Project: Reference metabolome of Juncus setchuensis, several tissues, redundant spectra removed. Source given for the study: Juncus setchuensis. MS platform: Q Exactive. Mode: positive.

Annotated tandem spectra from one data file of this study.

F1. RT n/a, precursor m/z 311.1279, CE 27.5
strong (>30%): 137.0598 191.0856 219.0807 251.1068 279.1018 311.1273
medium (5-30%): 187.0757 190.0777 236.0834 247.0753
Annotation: Composition C19H19O4+; not identified further.
Fragment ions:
311.1273 C19H19O4+ (precursor)
279.1018 C18H15O3+ (CH4O lost)
251.1068 C17H15O2+ (C2H4O2 lost)
247.0753 C17H11O2+ (C2H8O2 lost)
236.0834 C16H12O2+•
219.0807 C16H11O+ (C3H8O3 lost)
191.0856 C15H11+ (C4H8O4 lost)
190.0777 C15H10+•
187.0757 C12H11O2+ (C7H8O2 lost)
137.0598 C8H9O2+ (C11H10O2 lost)

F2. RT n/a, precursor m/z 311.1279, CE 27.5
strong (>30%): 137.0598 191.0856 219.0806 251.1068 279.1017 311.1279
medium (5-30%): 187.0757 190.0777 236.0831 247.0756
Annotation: Composition C19H19O4+; not identified further.
Fragment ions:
311.1279 C19H19O4+ (precursor)
279.1017 C18H15O3+ (CH4O lost)
251.1068 C17H15O2+ (C2H4O2 lost)
247.0756 C17H11O2+ (C2H8O2 lost)
236.0831 C16H12O2+•
219.0806 C16H11O+ (C3H8O3 lost)
191.0856 C15H11+ (C4H8O4 lost)
190.0777 C15H10+•
187.0757 C12H11O2+ (C7H8O2 lost)
137.0598 C8H9O2+ (C11H10O2 lost)

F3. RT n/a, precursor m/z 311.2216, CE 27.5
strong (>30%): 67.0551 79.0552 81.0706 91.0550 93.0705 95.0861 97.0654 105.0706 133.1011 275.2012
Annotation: Composition C18H31O4+; not identified further. Likely class: Fatty Acyls.
Fragment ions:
275.2012 C18H27O2+ (2 H2O lost)
133.1011 C10H13+ (C8H18O4 lost)
105.0706 C8H9+
97.0654 C6H9O+
95.0861 C7H11+
93.0705 C7H9+
91.0550 C7H7+
81.0706 C6H9+
79.0552 C6H7+
67.0551 C5H7+

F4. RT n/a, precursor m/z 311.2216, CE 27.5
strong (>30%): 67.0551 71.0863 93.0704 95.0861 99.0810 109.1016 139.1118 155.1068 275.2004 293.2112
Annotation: Composition C18H31O4+; not identified further.
Fragment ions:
293.2112 C18H29O3+ (H2O lost)
275.2004 C18H27O2+ (2 H2O lost)
155.1068 C9H15O2+ (C9H16O2 lost)
139.1118 C9H15O+ (C9H16O3 lost)
109.1016 C8H13+
99.0810 C6H11O+
95.0861 C7H11+
93.0704 C7H9+
71.0863 C5H11+
67.0551 C5H7+

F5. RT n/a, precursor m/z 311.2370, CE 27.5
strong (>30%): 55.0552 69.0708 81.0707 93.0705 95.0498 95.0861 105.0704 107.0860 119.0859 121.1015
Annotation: Composition C22H31O+; not identified further.
Fragment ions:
121.1015 C9H13+ (C13H18O lost)
119.0859 C9H11+ (C13H20O lost)
107.0860 C8H11+
105.0704 C8H9+
95.0861 C7H11+
95.0498 C6H7O+
93.0705 C7H9+
81.0707 C6H9+
69.0708 C5H9+
55.0552 C4H7+
Candidates, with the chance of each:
0.07 Desogestrel, C#CC1(O)CCC2C3CCC4=CCCCC4C3C(=C)CC21CC as [M+H]+
0.07 CC(C=CC=C(C)C1=CC2=C(C)CCCC2(C)CCC1)=CC=O as [M+H]+
0.06 CC(C=CC=C(C)C1=CC2=C(CCC1)CCCC2(C)C)=CC=O as [M+H]+
0.04 CC12Cc3cocc3CC1CCC1C2CCC2(C)C1CCC2(C)O as [M+H-H2O]+
0.76 something else

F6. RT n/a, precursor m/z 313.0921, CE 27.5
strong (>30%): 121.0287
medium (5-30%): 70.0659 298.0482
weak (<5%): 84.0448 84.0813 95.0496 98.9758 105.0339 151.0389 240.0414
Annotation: Likely formula C14H16O8 ([M+H]+, ion C14H17O8+).
Fragment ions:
121.0287 C7H5O2+ (C7H12O6 lost)
95.0496 C6H7O+
Candidates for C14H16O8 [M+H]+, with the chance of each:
0.36 O=C(OC1CC(O)(C(=O)O)CC(O)C1O)c1ccc(O)cc1
0.64 something else

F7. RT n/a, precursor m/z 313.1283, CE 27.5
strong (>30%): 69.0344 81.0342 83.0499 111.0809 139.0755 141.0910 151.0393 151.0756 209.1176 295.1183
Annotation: Level 4: C15H20O7 | [M+H]+.
Fragment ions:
295.1183 C15H19O6+ (H2O lost)
209.1176 C12H17O3+ (C3H4O4 lost)
151.0756 C9H11O2+ (C6H10O5 lost)
151.0393 C8H7O3+ (C7H14O4 lost)
141.0910 C8H13O2+ (C7H8O5 lost)
139.0755 C8H11O2+ (C7H10O5 lost)
111.0809 C7H11O+
83.0499 C5H7O+
81.0342 C5H5O+
69.0344 C4H5O+

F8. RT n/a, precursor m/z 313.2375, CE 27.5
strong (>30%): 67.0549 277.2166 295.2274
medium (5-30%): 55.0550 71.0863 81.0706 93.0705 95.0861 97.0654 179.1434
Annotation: Composition C18H33O4+; not identified further.
Fragment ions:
295.2274 C18H31O3+ (H2O lost)
277.2166 C18H29O2+ (2 H2O lost)
179.1434 C12H19O+ (C6H14O3 lost)
97.0654 C6H9O+
95.0861 C7H11+
93.0705 C7H9+
81.0706 C6H9+
71.0863 C5H11+
67.0549 C5H7+
55.0550 C4H7+

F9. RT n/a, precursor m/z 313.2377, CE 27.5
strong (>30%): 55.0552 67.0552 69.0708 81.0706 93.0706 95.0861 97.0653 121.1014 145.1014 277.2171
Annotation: Composition C18H33O4+; not identified further.
Fragment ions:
277.2171 C18H29O2+ (2 H2O lost)
145.1014 C11H13+ (C7H20O4 lost)
121.1014 C9H13+ (C9H20O4 lost)
97.0653 C6H9O+
95.0861 C7H11+
93.0706 C7H9+
81.0706 C6H9+
69.0708 C5H9+
67.0552 C5H7+
55.0552 C4H7+

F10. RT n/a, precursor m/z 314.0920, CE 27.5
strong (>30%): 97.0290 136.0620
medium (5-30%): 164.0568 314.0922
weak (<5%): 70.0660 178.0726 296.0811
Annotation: 5'-Deoxy-5'-(methylsulfinyl)adenosine, C11H15N5O4S, [M+H]+, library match (level 2). SMILES CS(=O)CC1OC(n2cnc3c(N)ncnc32)C(O)C1O. Belongs to 5'-deoxyribonucleosides.
Fragment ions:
314.0922 C11H16N5O4S+ (precursor)
178.0726 C7H8N5O+ (C4H8O3S lost)
164.0568 C6H6N5O+ (C5H10O3S lost)
136.0620 C5H6N5+ protonated adenine
97.0290 C5H5O2+
70.0660 C4H8N+

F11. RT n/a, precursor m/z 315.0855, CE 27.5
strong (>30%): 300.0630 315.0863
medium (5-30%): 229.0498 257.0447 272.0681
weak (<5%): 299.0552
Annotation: C17H14O6, seen as [M+H]+. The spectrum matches Jaranol, COc1cc(O)c2c(=O)c(OC)c(-c3ccc(O)cc3)oc2c1 (MSI level 2). Regioisomers cannot be ruled out by MS2. Compound class: Phenylpropanoids and polyketides > Flavonoids.
Fragment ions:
315.0863 C17H15O6+ (precursor)
300.0630 C16H12O6+•
299.0552 C16H11O6+ (CH4 lost)
272.0681 C15H12O5+•
257.0447 C14H9O5+ (C3H6O lost)
229.0498 C13H9O4+ (C4H6O2 lost)

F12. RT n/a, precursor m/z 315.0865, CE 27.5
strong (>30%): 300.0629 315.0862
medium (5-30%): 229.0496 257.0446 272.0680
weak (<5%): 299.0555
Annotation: [M+H]+, C17H14O6, COc1cc(O)c2c(=O)c(OC)c(-c3ccc(O)cc3)oc2c1, Jaranol [level 2]. Belongs to Phenylpropanoids and polyketides / Flavonoids.
Fragment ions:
315.0862 C17H15O6+ (precursor)
300.0629 C16H12O6+•
299.0555 C16H11O6+ (CH4 lost)
272.0680 C15H12O5+•
257.0446 C14H9O5+ (C3H6O lost)
229.0496 C13H9O4+ (C4H6O2 lost)
